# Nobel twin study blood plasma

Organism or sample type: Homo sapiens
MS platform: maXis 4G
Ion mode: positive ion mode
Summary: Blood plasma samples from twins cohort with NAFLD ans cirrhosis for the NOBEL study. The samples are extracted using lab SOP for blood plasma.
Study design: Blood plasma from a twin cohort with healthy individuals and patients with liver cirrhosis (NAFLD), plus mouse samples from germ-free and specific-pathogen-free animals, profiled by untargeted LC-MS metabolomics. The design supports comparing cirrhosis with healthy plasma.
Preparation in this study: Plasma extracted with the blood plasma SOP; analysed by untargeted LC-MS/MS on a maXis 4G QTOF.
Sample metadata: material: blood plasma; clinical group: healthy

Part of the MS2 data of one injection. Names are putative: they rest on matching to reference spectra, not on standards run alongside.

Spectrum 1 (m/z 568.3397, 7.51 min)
strong (>30%): 184.074 [C5H15NO4P+]
medium (5-30%): 125.000 [C2H6O4P+] 146.982 185.078 507.251 566.323 568.342 [C30H51NO7P+ (precursor)]
weak (<5%): 86.096 [C5H12N+]
Annotation: Ion formula C30H51NO7P+; adduct and structure open. Likely class: Glycerophospholipids. Estimated probability 0.99.

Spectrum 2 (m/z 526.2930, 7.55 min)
strong (>30%): 385.275 [C25H37O3+] 508.286 526.294 [C27H45NO7P+ (precursor)]
medium (5-30%): 91.055 [C7H7+] 95.087 [C7H11+] 119.086 [C9H11+] 129.068 131.085 [C10H11+] 173.021 [C3H10O6P+] 184.074 [C5H15NO4P+] 216.062 311.239 354.278 386.277 481.237 [C25H38O7P+ (loss of C2H7N)] 482.236 509.292 [C27H44NO6P+•] 524.276
Annotation: Ion formula C27H45NO7P+; adduct and structure open. Likely class: Glycerophospholipids. Estimated probability 1.00.

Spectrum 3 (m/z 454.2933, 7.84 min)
strong (>30%): 313.274 [C19H37O3+] 454.294 [C21H45NO7P+ (precursor)]
medium (5-30%): 282.277 314.278 393.242 436.284 [C21H43NO6P+ (loss of H2O)] 437.286
weak (<5%): 85.100 155.011 216.065
Annotation: LPE 16:0, C21H44NO7P, [M+H]+; lysophosphatidylethanolamine by its class-specific fragments.

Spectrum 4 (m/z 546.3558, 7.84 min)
strong (>30%): 184.074 [C5H15NO4P+]
medium (5-30%): 104.107 [C5H14NO+] 125.000 [C2H6O4P+] 185.076 544.342 546.355 [C28H53NO7P+ (precursor)]
weak (<5%): 86.097 [C5H12N+]
Annotation: lysophosphatidylcholine; LPC 20:3; C28H52NO7P; [M+H]+.

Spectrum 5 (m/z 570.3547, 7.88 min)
strong (>30%): 104.109 184.074 [C5H15NO4P+] 570.357 [C30H53NO7P+ (precursor)]
medium (5-30%): 105.112 125.000 [C2H6O4P+] 185.078 552.344 [C30H51NO6P+ (loss of H2O)]
weak (<5%): 86.093 199.035 568.334
Annotation: Fragments are those of a lysophosphatidylcholine. Mass fits LPC 22:5, C30H52NO7P, as [M+H]+.

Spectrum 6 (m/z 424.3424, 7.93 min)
strong (>30%): 424.343 [C25H46NO4+ (precursor)]
medium (5-30%): 85.028 [C4H5O2+]
weak (<5%): 83.085 [C6H11+] 86.031 95.085 [C7H11+] 97.101 [C7H13+] 109.100 [C8H13+] 144.103 [C7H14NO2+] 263.240 365.266
Annotation: Ion formula C25H46NO4+; adduct and structure open. Likely class: Fatty Acyls. Estimated probability 1.00.

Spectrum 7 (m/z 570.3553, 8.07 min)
strong (>30%): 104.107 [C5H14NO+] 184.074 [C5H15NO4P+] 570.355 [C30H53NO7P+ (precursor)]
medium (5-30%): 86.096 [C5H12N+] 124.999 [C2H6O4P+] 185.076 568.335
weak (<5%): 105.109 552.347 [C30H51NO6P+ (loss of H2O)]
Annotation: LPC 22:5, C30H52NO7P, [M+H]+; lysophosphatidylcholine by its class-specific fragments.

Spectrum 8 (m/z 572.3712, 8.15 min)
strong (>30%): 184.073 [C5H15NO4P+]
medium (5-30%): 125.000 [C2H6O4P+] 185.077 572.374 [C30H55NO7P+ (precursor)]
weak (<5%): 86.095
Annotation: LPC 22:4, C30H54NO7P, [M+H]+ (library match). The chain is known only by its carbons and double bonds.

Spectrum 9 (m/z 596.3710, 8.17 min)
strong (>30%): 104.107 [C5H14NO+] 184.074 [C5H15NO4P+] 596.371 [C32H55NO7P+ (precursor)]
medium (5-30%): 86.096 [C5H12N+] 125.001 [C2H6O4P+] 185.078 339.291 [C21H39O3+] 578.367
Annotation: [M+H]+ of LPC 24:6, C32H54NO7P (rule-based lipid annotation).

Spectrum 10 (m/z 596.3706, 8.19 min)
strong (>30%): 104.107 [C5H14NO+] 184.074 [C5H15NO4P+] 596.372 [C32H55NO7P+ (precursor)]
medium (5-30%): 86.096 [C5H12N+] 125.000 [C2H6O4P+] 185.075 578.366
weak (<5%): 149.061 166.060 339.291 579.368
Annotation: [M+H]+ of LPC 24:6, C32H54NO7P (rule-based lipid annotation).

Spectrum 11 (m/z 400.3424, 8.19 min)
strong (>30%): 85.028 [C4H5O2+] 400.343 [C23H46NO4+ (precursor)]
weak (<5%): 86.032 144.101 163.075 [C10H11O2+] 239.240 341.271
Annotation: Lipid: CAR 16:0 (C23H45NO4, [M+H]+).

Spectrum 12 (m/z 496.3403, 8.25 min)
strong (>30%): 184.073 [C5H15NO4P+] 496.341 [C24H51NO7P+ (precursor)]
medium (5-30%): 104.107 [C5H14NO+] 124.999 [C2H6O4P+] 185.077 478.330 [C24H49NO6P+ (loss of H2O)]
weak (<5%): 86.096 313.277 494.314
Annotation: Lipid: LPC 16:0 (C24H50NO7P, [M+H]+).

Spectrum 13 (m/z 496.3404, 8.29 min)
strong (>30%): 104.107 [C5H14NO+] 184.074 [C5H15NO4P+] 496.341 [C24H51NO7P+ (precursor)]
medium (5-30%): 124.999 [C2H6O4P+] 494.315
weak (<5%): 86.097 [C5H12N+] 185.074 353.306 478.332
Annotation: Lipid: LPC 16:0 (C24H50NO7P, [M+H]+). Branching and the place of the chain on the backbone are not determined.

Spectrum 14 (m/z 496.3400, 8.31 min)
strong (>30%): 104.108 [C5H14NO+] 184.074 [C5H15NO4P+] 496.340 [C24H51NO7P+ (precursor)]
medium (5-30%): 86.097 [C5H12N+] 125.000 [C2H6O4P+] 185.077
weak (<5%): 478.335
Annotation: Level 3: LPC 16:0 | C24H50NO7P | [M+H]+.

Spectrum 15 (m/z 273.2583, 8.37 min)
strong (>30%): 123.119 133.102 [C10H13+] 273.258 [C20H33+ (precursor)]
medium (5-30%): 81.070 [C6H9+] 83.084 95.085 [C7H11+] 107.086 [C8H11+] 109.102 [C8H13+] 121.101 [C9H13+] 135.118 147.121 149.133 [C11H17+] 161.133 [C12H17+] 163.148 [C12H19+] 177.167 189.163 191.180 [C14H23+ (loss of C6H10)] 203.180 [C15H23+ (loss of C5H10)]
Annotation: Ion formula C20H33+; adduct and structure open. Estimated probability 1.00.

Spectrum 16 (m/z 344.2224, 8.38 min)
strong (>30%): 135.045 [C8H7O2+] 344.222 [C21H30NO3+ (precursor)]
medium (5-30%): 84.081 [C5H10N+] 86.098 98.095 113.059 [C6H9O2+] 303.179
weak (<5%): 81.071 [C6H9+] 112.077 [C6H10NO+] 136.049 154.120 173.057 184.073 221.099 222.184 290.162 304.176 325.214
Annotation: Ion formula C21H30NO3+; adduct and structure open. Likely class: Benzodioxoles. Estimated probability 0.99.

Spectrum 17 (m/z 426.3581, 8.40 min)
strong (>30%): 426.360 [C25H48NO4+ (precursor)]
medium (5-30%): 85.029 [C4H5O2+]
weak (<5%): 95.084 109.104 135.119 144.103 [C7H14NO2+] 149.135 165.090 190.122 227.129 236.131 254.133 255.139 367.283 371.264 389.276 407.276
Annotation: Level 3: CAR 18:1 | C25H47NO4 | [M+H]+.

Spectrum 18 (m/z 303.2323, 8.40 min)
strong (>30%): 303.233 [C20H31O2+ (precursor)]
medium (5-30%): 85.101 [C6H13+] 91.053 [C7H7+] 95.085 [C7H11+] 105.071 [C8H9+] 107.086 [C8H11+] 117.070 [C9H9+] 119.085 [C9H11+] 121.104 131.086 [C10H11+] 133.102 [C10H13+] 149.094 165.090 169.105 173.093 175.148 [C13H19+] 181.123 [C11H17O2+] 301.148
Annotation: Ion formula C20H31O2+; adduct and structure open. Estimated probability 1.00.

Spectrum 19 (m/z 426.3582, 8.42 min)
strong (>30%): 426.359 [C25H48NO4+ (precursor)]
medium (5-30%): 85.028 [C4H5O2+]
weak (<5%): 86.032 144.102 [C7H14NO2+] 367.284 [C22H39O4+ (loss of C3H9N)] 368.287
Annotation: CAR 18:1, C25H47NO4, [M+H]+; acylcarnitine by its class-specific fragments.

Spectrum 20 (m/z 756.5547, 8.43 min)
strong (>30%): 184.073 [C5H15NO4P+]
medium (5-30%): 125.000 [C2H6O4P+] 185.078 756.552 [C42H79NO8P+ (precursor)]
weak (<5%): 86.095
Annotation: Lipid: PC 34:3 (C42H78NO8P, [M+H]+).

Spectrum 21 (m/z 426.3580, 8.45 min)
strong (>30%): 426.359 [C25H48NO4+ (precursor)]
medium (5-30%): 85.028 [C4H5O2+]
weak (<5%): 86.032 144.101 [C7H14NO2+] 367.283 [C22H39O4+ (loss of C3H9N)] 368.284
Annotation: [M+H]+ of CAR 18:1, C25H47NO4 (rule-based lipid annotation).

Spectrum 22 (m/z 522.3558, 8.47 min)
strong (>30%): 184.074 [C5H15NO4P+] 522.357 [C26H53NO7P+ (precursor)]
medium (5-30%): 104.107 [C5H14NO+] 125.000 [C2H6O4P+] 520.343
weak (<5%): 185.075
Annotation: [M+H]+ of LPC 18:1, C26H52NO7P (rule-based lipid annotation).

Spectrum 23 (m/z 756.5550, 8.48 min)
strong (>30%): 184.074 [C5H15NO4P+] 756.549 [C42H79NO8P+ (precursor)]
medium (5-30%): 185.078
Annotation: Lipid: PC 34:3 (C42H78NO8P, [M+H]+).

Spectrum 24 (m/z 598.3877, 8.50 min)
strong (>30%): 104.107 [C5H14NO+] 184.074 [C5H15NO4P+] 313.154 598.386 [C32H57NO7P+ (precursor)]
medium (5-30%): 125.002 212.130 285.159 286.144 [C17H20NO3+] 314.158 341.310 580.383
weak (<5%): 86.096 184.047 185.077 225.099 258.110 [C8H21NO6P+] 299.132 315.158
Annotation: Fragments are those of a lysophosphatidylcholine. Mass fits LPC 24:5, C32H56NO7P, as [M+H]+.

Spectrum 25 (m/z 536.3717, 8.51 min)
strong (>30%): 104.107 [C5H14NO+] 184.073 [C5H15NO4P+] 536.372 [C27H55NO7P+ (precursor)]
medium (5-30%): 115.112 [C7H15O+] 125.000 [C2H6O4P+] 185.078 518.366
weak (<5%): 86.096 [C5H12N+] 105.110 258.113 353.306 534.303
Annotation: Level 3: LPC 19:1 | C27H54NO7P | [M+H]+.

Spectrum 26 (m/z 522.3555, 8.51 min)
strong (>30%): 184.073 [C5H15NO4P+] 522.357 [C26H53NO7P+ (precursor)]
medium (5-30%): 86.096 [C5H12N+] 104.108 [C5H14NO+] 125.001 [C2H6O4P+] 185.077 520.340
Annotation: lysophosphatidylcholine; LPC 18:1; C26H52NO7P; [M+H]+.

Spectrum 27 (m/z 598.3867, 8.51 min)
strong (>30%): 104.107 [C5H14NO+] 184.074 [C5H15NO4P+] 598.387 [C32H57NO7P+ (precursor)]
medium (5-30%): 125.000 [C2H6O4P+] 166.065 [C12H8N+] 185.074 313.157 [C16H26O4P+] 341.308 [C24H39N+•] 595.305
weak (<5%): 86.096 [C5H12N+] 201.054 227.201 [C14H27O2+] 299.142 [C15H24O4P+] 312.164 314.158 319.214 580.378 581.374
Annotation: [M+H]+ of LPC 24:5, C32H56NO7P (rule-based lipid annotation). Double-bond position and branching are not determined.

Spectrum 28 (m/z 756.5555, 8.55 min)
strong (>30%): 184.074 [C5H15NO4P+]
medium (5-30%): 124.999 [C2H6O4P+] 185.078 756.560 [C42H79NO8P+ (precursor)]
weak (<5%): 86.095 104.106 [C5H14NO+] 543.346 [C29H52O7P+]
Annotation: PC 34:3, C42H78NO8P, [M+H]+; phosphatidylcholine by its class-specific fragments.

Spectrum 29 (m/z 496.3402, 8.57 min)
strong (>30%): 104.107 [C5H14NO+] 184.073 [C5H15NO4P+] 494.362 496.341 [C24H51NO7P+ (precursor)]
medium (5-30%): 86.096 [C5H12N+] 125.000 [C2H6O4P+]
weak (<5%): 181.027 322.164 478.326 479.337
Annotation: lysophosphatidylcholine; LPC 16:0; C24H50NO7P; [M+H]+. The spectrum gives chain length, not branching or attachment site.
